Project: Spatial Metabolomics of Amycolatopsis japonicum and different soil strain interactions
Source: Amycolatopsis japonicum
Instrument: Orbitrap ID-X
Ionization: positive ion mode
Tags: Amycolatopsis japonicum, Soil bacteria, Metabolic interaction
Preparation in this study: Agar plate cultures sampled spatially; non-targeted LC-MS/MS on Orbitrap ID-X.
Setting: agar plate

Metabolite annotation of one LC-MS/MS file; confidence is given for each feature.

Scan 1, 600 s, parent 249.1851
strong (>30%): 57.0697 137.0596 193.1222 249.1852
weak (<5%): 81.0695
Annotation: The ion is C16H25O2+. Estimated probability 1.00.
Fragment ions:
  57.0697 C4H9+ (C12H16O2 lost)
  81.0695 C6H9+ (C10H16O2 lost)
  137.0596 C8H9O2+ (C8H16 lost)
  193.1222 C12H17O2+ (C4H8 lost)
  249.1852 C16H25O2+ precursor

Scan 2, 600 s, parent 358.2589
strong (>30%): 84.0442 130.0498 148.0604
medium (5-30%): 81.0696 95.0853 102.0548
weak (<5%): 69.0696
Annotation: C19H35NO5, [M+H]+, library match (level 2). SMILES C(=O)(O)CCC(NC(=O)CCCCCCCCCCCCC)C(=O)O Branching and double-bond position are not determined by this spectrum.
Fragment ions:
  81.0696 C6H9+
  84.0442 C4H6NO+
  95.0853 C7H11+
  102.0548 C4H8NO2+
  130.0498 C5H8NO3+
  148.0604 C5H10NO4+

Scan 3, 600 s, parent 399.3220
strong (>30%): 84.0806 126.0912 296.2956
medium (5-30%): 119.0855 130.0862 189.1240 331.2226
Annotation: Ion C22H43N2O4+, likely [M+H]+ of C22H42N2O4; structure open. Likely class: Carboxylic acids and derivatives. Estimated probability 0.97.
Ranked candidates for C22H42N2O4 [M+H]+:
  0.09 CCCCCCCCCCCCCC(=O)NCCCCC(NC(C)=O)C(=O)O (in silico)
  0.08 CCCCCCCCCCCCCC(=O)NC(CCCCNC(C)=O)C(=O)O (in silico)
  0.83 none of these
Fragment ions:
  84.0806 C5H10N+
  119.0855 C9H11+
  126.0912 C7H12NO+
  130.0862 C6H12NO2+
  189.1240 C8H17N2O3+
  296.2956 C19H38NO+ (C3H5NO3 lost)

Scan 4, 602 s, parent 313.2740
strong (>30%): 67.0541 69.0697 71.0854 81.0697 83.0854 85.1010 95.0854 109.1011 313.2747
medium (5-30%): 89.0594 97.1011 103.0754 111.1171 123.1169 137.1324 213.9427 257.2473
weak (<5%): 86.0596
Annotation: The ion is C19H37O3+. Likely class: Glycerolipids. Estimated probability 1.00.
Fragment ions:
  67.0541 C5H7+
  69.0697 C5H9+
  71.0854 C5H11+
  81.0697 C6H9+
  83.0854 C6H11+
  85.1010 C6H13+
  95.0854 C7H11+
  97.1011 C7H13+
  103.0754 C5H11O2+
  109.1011 C8H13+
  111.1171 C8H15+
  123.1169 C9H15+ (C10H22O3 lost)
  137.1324 C10H17+ (C9H20O3 lost)
  257.2473 C16H33O2+ (C3H4O lost)
  313.2747 C19H37O3+ precursor

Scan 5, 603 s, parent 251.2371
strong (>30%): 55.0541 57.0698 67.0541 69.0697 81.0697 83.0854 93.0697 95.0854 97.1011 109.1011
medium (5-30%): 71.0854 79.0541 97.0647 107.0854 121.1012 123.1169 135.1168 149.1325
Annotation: The ion is C17H31O+. Estimated probability 1.00.
Fragment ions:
  55.0541 C4H7+ (C13H24O lost)
  57.0698 C4H9+ (C13H22O lost)
  67.0541 C5H7+ (C12H24O lost)
  69.0697 C5H9+ (C12H22O lost)
  71.0854 C5H11+ (C12H20O lost)
  79.0541 C6H7+ (C11H24O lost)
  81.0697 C6H9+ (C11H22O lost)
  83.0854 C6H11+ (C11H20O lost)
  93.0697 C7H9+ (C10H22O lost)
  95.0854 C7H11+ (C10H20O lost)
  97.0647 C6H9O+ (C11H22 lost)
  97.1011 C7H13+ (C10H18O lost)
  107.0854 C8H11+ (C9H20O lost)
  109.1011 C8H13+ (C9H18O lost)
  121.1012 C9H13+ (C8H18O lost)
  123.1169 C9H15+ (C8H16O lost)
  135.1168 C10H15+ (C7H16O lost)
  149.1325 C11H17+ (C6H14O lost)

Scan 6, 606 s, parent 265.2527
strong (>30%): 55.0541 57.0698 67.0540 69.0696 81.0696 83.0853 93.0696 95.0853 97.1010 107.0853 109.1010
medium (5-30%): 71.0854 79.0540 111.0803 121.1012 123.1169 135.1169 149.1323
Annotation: The ion is C18H33O+. Likely class: Fatty Acyls. Estimated probability 1.00.
Fragment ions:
  55.0541 C4H7+
  57.0698 C4H9+
  67.0540 C5H7+ (C13H26O lost)
  69.0696 C5H9+ (C13H24O lost)
  71.0854 C5H11+ (C13H22O lost)
  79.0540 C6H7+ (C12H26O lost)
  81.0696 C6H9+ (C12H24O lost)
  83.0853 C6H11+ (C12H22O lost)
  93.0696 C7H9+ (C11H24O lost)
  95.0853 C7H11+ (C11H22O lost)
  97.1010 C7H13+ (C11H20O lost)
  107.0853 C8H11+ (C10H22O lost)
  109.1010 C8H13+ (C10H20O lost)
  111.0803 C7H11O+ (C11H22 lost)
  121.1012 C9H13+ (C9H20O lost)
  123.1169 C9H15+ (C9H18O lost)
  135.1169 C10H15+ (C8H18O lost)
  149.1323 C11H17+ (C7H16O lost)

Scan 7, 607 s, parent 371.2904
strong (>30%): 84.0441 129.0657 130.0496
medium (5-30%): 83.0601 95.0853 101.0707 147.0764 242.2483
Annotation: Ion C20H39N2O4+, likely [M+H]+ of C20H38N2O4; structure open. Likely class: Carboxylic acids and derivatives. Estimated probability 0.99.
Ranked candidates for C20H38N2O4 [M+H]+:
  0.09 5-amino-5-oxo-2-(pentadecanoylamino)pentanoic acid, CCCCCCCCCCCCCCC(=O)NC(CCC(N)=O)C(=O)O (in silico)
  0.91 none of these
Fragment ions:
  83.0601 C4H7N2+
  84.0441 C4H6NO+
  95.0853 C7H11+
  101.0707 C4H9N2O+
  129.0657 C5H9N2O2+
  130.0496 C5H8NO3+
  147.0764 C5H11N2O3+
  242.2483 C15H32NO+ (C5H7NO3 lost)

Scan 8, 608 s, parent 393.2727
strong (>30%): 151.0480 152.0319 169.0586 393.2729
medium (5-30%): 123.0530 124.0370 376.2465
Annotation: Ion C20H38N2NaO4+, likely [M+Na]+ of C20H38N2O4; structure open. Likely class: Carboxylic acids and derivatives. Estimated probability 0.99.
Ranked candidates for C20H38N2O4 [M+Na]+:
  0.07 5-amino-5-oxo-2-(pentadecanoylamino)pentanoic acid, CCCCCCCCCCCCCCC(=O)NC(CCC(N)=O)C(=O)O (in silico)
  0.93 none of these
Fragment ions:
  123.0530 C4H8N2NaO+
  124.0370 C4H7NNaO2+
  151.0480 C5H8N2NaO2+
  152.0319 C5H7NNaO3+
  169.0586 C5H10N2NaO3+
  376.2465 C20H35NNaO4+ (NH3 lost)
  393.2729 C20H38N2NaO4+ precursor

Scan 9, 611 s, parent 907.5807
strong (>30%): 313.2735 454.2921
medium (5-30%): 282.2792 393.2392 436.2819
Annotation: The ion is C42H89N2O14P2+. Likely class: Glycerophospholipids. Estimated probability 0.99.
Fragment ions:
  282.2792 C18H36NO+
  313.2735 C19H37O3+
  436.2819 C21H43NO6P+
  454.2921 C21H45NO7P+

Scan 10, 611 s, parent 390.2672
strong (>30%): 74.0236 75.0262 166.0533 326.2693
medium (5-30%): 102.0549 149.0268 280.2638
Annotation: Ion C20H40NO4S+, likely [M+H]+ of C20H39NO4S; structure open. Likely class: Carboxylic acids and derivatives. Estimated probability 0.99.
Ranked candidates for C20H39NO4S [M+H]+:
  0.11 4-methylsulfinyl-2-(pentadecanoylamino)butanoic acid, CCCCCCCCCCCCCCC(=O)NC(CCS(C)=O)C(=O)O (in silico)
  0.89 none of these
Fragment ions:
  74.0236 C2H4NO2+
  75.0262 C3H7S+
  102.0549 C4H8NO2+
  149.0268 C5H9O3S+
  166.0533 C5H12NO3S+
  280.2638 C18H34NO+ (C2H6O3S lost)
  326.2693 C19H36NO3+ (CH4OS lost)

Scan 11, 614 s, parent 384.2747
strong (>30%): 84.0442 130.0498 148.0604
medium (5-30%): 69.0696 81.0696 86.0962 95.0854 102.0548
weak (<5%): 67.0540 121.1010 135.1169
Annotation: [M+H]+ of FA 16:1 amide of glutamic acid, C21H37NO5; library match, given at the level the spectrum supports. (N-acyl amide).
Fragment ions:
  81.0696 C6H9+
  84.0442 C4H6NO+
  95.0854 C7H11+
  102.0548 C4H8NO2+
  121.1010 C9H13+
  130.0498 C5H8NO3+
  135.1169 C10H15+
  148.0604 C5H10NO4+

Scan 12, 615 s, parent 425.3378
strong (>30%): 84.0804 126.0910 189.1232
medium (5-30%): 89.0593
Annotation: Ion C24H45N2O4+, likely [M+H]+ of C24H44N2O4; structure open. Likely class: Carboxylic acids and derivatives. Estimated probability 0.87.
Fragment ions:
  84.0804 C5H10N+
  126.0910 C7H12NO+
  189.1232 C8H17N2O3+

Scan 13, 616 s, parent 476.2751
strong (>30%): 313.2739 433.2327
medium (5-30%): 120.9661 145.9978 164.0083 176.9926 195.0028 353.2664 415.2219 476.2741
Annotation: LPE 16:0, C21H44NO7P, [M+Na]+ (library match). The spectrum gives chain length, not branching or attachment site. Belongs to lysophosphatidylethanolamine.
Fragment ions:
  145.9978 C2H6NNaO3P+
  164.0083 C2H8NNaO4P+
  176.9926 C3H7NaO5P+
  195.0028 C3H9NaO6P+
  313.2739 C19H37O3+ (C2H7NNaO4P lost)
  353.2664 C19H38NaO4+ (C2H6NO3P lost)
  415.2219 C19H37NaO6P+ (C2H7NO lost)
  433.2327 C19H39NaO7P+ (C2H5N lost)
  476.2741 C21H44NNaO7P+ precursor

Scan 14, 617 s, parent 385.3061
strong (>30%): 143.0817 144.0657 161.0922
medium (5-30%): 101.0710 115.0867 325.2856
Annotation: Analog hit: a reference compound | CCCCCCCCCCCCCCC(=O)NC(CCC(N)=O)C(=O)O | [M+H]+ | delta +14.0157 | +CH2. Formula C21H40N2O4, [M+H]+. Treat the relationship as a lead only.
Fragment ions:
  101.0710 C4H9N2O+
  115.0867 C5H11N2O+
  143.0817 C6H11N2O2+
  144.0657 C6H10NO3+
  161.0922 C6H13N2O3+

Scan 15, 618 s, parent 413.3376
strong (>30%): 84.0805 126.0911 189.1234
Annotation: Ion C23H45N2O4+, likely [M+H]+ of C23H44N2O4; structure open. Likely class: Carboxylic acids and derivatives. Estimated probability 0.99.
Ranked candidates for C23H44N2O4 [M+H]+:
  0.10 CCCCCCCCCCCCCCC(=O)NC(CCCCNC(C)=O)C(=O)O (in silico)
  0.07 CCCCCCCCCCCCCCC(=O)NCCCCC(NC(C)=O)C(=O)O (in silico)
  0.83 none of these
Fragment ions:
  84.0805 C5H10N+
  126.0911 C7H12NO+
  189.1234 C8H17N2O3+

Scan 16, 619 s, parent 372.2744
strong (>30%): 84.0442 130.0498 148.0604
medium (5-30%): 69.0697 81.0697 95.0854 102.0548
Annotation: Ion C20H38NO5+, likely [M+H]+ of C20H37NO5; structure open. Likely class: Carboxylic acids and derivatives. Estimated probability 1.00.
Ranked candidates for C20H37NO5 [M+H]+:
  0.10 2-(pentadecanoylamino)pentanedioic acid, CCCCCCCCCCCCCCC(=O)NC(CCC(=O)O)C(=O)O (in silico)
  0.90 none of these
Fragment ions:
  69.0697 C5H9+
  81.0697 C6H9+
  84.0442 C4H6NO+
  95.0854 C7H11+
  102.0548 C4H8NO2+
  130.0498 C5H8NO3+
  148.0604 C5H10NO4+

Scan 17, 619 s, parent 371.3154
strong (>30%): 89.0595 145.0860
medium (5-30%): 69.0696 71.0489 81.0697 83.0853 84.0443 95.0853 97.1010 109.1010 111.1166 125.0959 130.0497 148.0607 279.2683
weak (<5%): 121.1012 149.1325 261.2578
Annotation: Ion C22H43O4+, likely [M+H]+ of C22H42O4; structure open. Estimated probability 0.95.
Fragment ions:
  69.0696 C5H9+
  71.0489 C4H7O+
  81.0697 C6H9+
  83.0853 C6H11+
  95.0853 C7H11+
  97.1010 C7H13+
  109.1010 C8H13+
  111.1166 C8H15+
  121.1012 C9H13+
  125.0959 C8H13O+
  145.0860 C7H13O3+
  149.1325 C11H17+
  261.2578 C19H33+ (C3H10O4 lost)
  279.2683 C19H35O+ (C3H8O3 lost)

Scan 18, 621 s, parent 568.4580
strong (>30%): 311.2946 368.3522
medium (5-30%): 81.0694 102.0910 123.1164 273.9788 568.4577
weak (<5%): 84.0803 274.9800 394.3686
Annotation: Ion C33H62NO6+, likely [M+H]+ of C33H61NO6; structure open. Likely class: Fatty Acyls. Estimated probability 0.96.
Ranked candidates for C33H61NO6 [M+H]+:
  0.22 CCCCCCCCCCCCCCCCCC(=O)OCCN1C(C)(C)CC(OC(=O)CCC(=O)O)CC1(C)C (in silico)
  0.78 none of these
Fragment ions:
  81.0694 C6H9+
  84.0803 C5H10N+
  102.0910 C5H12NO+
  123.1164 C9H15+
  311.2946 C20H39O2+
  368.3522 C23H46NO2+
  394.3686 C25H48NO2+ (C8H14O4 lost)
  568.4577 C33H62NO6+ precursor

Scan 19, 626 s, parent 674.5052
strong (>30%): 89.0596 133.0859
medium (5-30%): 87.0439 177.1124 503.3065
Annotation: Ion C33H72NO12+, likely [M+NH4]+ of C33H68O12; structure open. Likely class: Organooxygen compounds. Estimated probability 0.95.
Ranked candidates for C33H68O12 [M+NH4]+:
  0.26 CCCCCCCCCCCOCCOCCOCCOCCOCCOCCOCCOCCOCCOCCOCCO
  0.04 CCCCCCCCCC(C)OCCOCCOCCOCCOCCOCCOCCOCCOCCOCCOCCO (in silico)
  0.70 none of these
Fragment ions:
  87.0439 C4H7O2+
  89.0596 C4H9O2+
  133.0859 C6H13O3+
  177.1124 C8H17O4+
  503.3065 C22H47O12+ (C11H25N lost)

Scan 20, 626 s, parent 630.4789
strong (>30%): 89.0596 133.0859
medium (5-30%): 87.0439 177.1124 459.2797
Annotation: Ion C31H68NO11+, likely [M+NH4]+ of C31H64O11; structure open. Likely class: Organooxygen compounds. Estimated probability 0.99.
Ranked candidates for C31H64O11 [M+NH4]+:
  0.13 CCCCCCCCCCCOCCOCCOCCOCCOCCOCCOCCOCCOCCOCCO
  0.03 CCCCCCCCCC(C)OCCOCCOCCOCCOCCOCCOCCOCCOCCOCCO (in silico)
  0.84 none of these
Fragment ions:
  87.0439 C4H7O2+
  89.0596 C4H9O2+
  133.0859 C6H13O3+
  177.1124 C8H17O4+
  459.2797 C20H43O11+ (C11H25N lost)

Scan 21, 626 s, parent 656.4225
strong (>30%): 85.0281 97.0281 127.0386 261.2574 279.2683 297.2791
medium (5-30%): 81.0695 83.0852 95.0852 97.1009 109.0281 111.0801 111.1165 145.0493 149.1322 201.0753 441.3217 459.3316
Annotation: Ion C31H62NO13+, likely [M+NH4]+ of C31H58O13; structure open. Estimated probability 0.99.
Fragment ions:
  81.0695 C6H9+
  83.0852 C6H11+
  85.0281 C4H5O2+
  95.0852 C7H11+
  97.0281 C5H5O2+
  97.1009 C7H13+
  109.0281 C6H5O2+
  111.0801 C7H11O+
  111.1165 C8H15+
  127.0386 C6H7O3+
  145.0493 C6H9O4+
  149.1322 C11H17+
  201.0753 C9H13O5+
  261.2574 C19H33+
  279.2683 C19H35O+
  297.2791 C19H37O2+
  459.3316 C25H47O7+ (C6H15NO6 lost)

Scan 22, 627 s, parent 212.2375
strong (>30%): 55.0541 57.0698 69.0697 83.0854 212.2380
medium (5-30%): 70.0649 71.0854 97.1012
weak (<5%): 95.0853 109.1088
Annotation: The ion is C14H30N+. Estimated probability 1.00.
Fragment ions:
  55.0541 C4H7+ (C10H23N lost)
  57.0698 C4H9+ (C10H21N lost)
  69.0697 C5H9+ (C9H21N lost)
  70.0649 C4H8N+ (C10H22 lost)
  71.0854 C5H11+ (C9H19N lost)
  83.0854 C6H11+ (C8H19N lost)
  95.0853 C7H11+ (C7H19N lost)
  97.1012 C7H13+ (C7H17N lost)
  212.2380 C14H30N+ precursor

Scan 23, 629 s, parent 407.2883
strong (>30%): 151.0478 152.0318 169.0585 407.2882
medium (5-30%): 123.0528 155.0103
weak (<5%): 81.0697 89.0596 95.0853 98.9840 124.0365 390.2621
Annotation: C21H40N2O4, [M+Na]+: Gln-C16:0 or an isomer (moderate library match). CCCCCCCCCCCCCCCC(=O)NC(CCC(N)=O)C(=O)O Chain isomers are possible.
Fragment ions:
  123.0528 C4H8N2NaO+
  124.0365 C4H7NNaO2+
  151.0478 C5H8N2NaO2+
  152.0318 C5H7NNaO3+
  169.0585 C5H10N2NaO3+
  407.2882 C21H40N2NaO4+ precursor

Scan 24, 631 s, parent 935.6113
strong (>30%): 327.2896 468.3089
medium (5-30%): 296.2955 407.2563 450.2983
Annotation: The ion is C44H93N2O14P2+. Likely class: Glycerophospholipids. Estimated probability 0.96.
Fragment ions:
  296.2955 C19H38NO+
  327.2896 C20H39O3+

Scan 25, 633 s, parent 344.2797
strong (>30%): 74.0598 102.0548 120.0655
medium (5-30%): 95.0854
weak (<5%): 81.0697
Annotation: The ion is C19H38NO4+. Likely class: Carboxylic acids and derivatives. Estimated probability 1.00.
Fragment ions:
  74.0598 C3H8NO+
  81.0697 C6H9+
  95.0854 C7H11+
  102.0548 C4H8NO2+
  120.0655 C4H10NO3+

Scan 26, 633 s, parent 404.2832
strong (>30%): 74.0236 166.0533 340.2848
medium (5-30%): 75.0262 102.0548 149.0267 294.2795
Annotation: Ion C21H42NO4S+, likely [M+H]+ of C21H41NO4S; structure open. Likely class: Carboxylic acids and derivatives. Estimated probability 0.98.
Ranked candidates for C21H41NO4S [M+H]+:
  0.16 2-(hexadecanoylamino)-4-methylsulfinylbutanoic acid, CCCCCCCCCCCCCCCC(=O)NC(CCS(C)=O)C(=O)O (in silico)
  0.84 none of these
Fragment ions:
  74.0236 C2H4NO2+
  75.0262 C3H7S+
  102.0548 C4H8NO2+
  149.0267 C5H9O3S+
  166.0533 C5H12NO3S+
  294.2795 C19H36NO+ (C2H6O3S lost)
  340.2848 C20H38NO3+ (CH4OS lost)

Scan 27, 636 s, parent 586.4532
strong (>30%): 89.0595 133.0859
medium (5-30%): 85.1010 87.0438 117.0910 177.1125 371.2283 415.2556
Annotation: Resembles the [M+NH4]+ spectrum of Polidocanol (CCCCCCCCCCCCOCCOCCOCCOCCOCCOCCOCCOCCOCCO, m/z 600.4681); the precursor differs by -CH2. That gives C29H60O10 ([M+NH4]+). Probably one CH2 fewer (demethylated form or lower homolog); the site is not known. The link is tentative.
Fragment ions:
  85.1010 C6H13+
  87.0438 C4H7O2+
  89.0595 C4H9O2+
  117.0910 C6H13O2+
  133.0859 C6H13O3+
  177.1125 C8H17O4+
  371.2283 C16H35O9+

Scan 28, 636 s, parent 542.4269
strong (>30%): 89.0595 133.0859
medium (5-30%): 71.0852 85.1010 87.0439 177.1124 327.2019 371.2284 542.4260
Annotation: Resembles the [M+NH4]+ spectrum of Polidocanol (CCCCCCCCCCCCOCCOCCOCCOCCOCCOCCOCCOCCOCCO, m/z 600.4681); the precursor differs by -C3H6O. That gives C27H56O9 ([M+NH4]+). The link is tentative.
Fragment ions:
  71.0852 C5H11+
  85.1010 C6H13+
  87.0439 C4H7O2+
  89.0595 C4H9O2+
  133.0859 C6H13O3+
  177.1124 C8H17O4+
  327.2019 C14H31O8+
  371.2284 C16H35O9+ (C11H25N lost)
  542.4260 C27H60NO9+ precursor

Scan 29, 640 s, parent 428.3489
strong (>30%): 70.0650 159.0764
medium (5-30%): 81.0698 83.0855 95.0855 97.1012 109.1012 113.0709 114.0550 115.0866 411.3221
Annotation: Ion C23H46N3O4+, likely [M+H]+ of C23H45N3O4; structure open. Likely class: Carboxylic acids and derivatives. Estimated probability 0.91.
Fragment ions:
  70.0650 C4H8N+
  81.0698 C6H9+
  83.0855 C6H11+
  95.0855 C7H11+
  97.1012 C7H13+
  109.1012 C8H13+
  113.0709 C5H9N2O+
  114.0550 C5H8NO2+
  115.0866 C5H11N2O+
  159.0764 C6H11N2O3+
  411.3221 C23H43N2O4+ (NH3 lost)
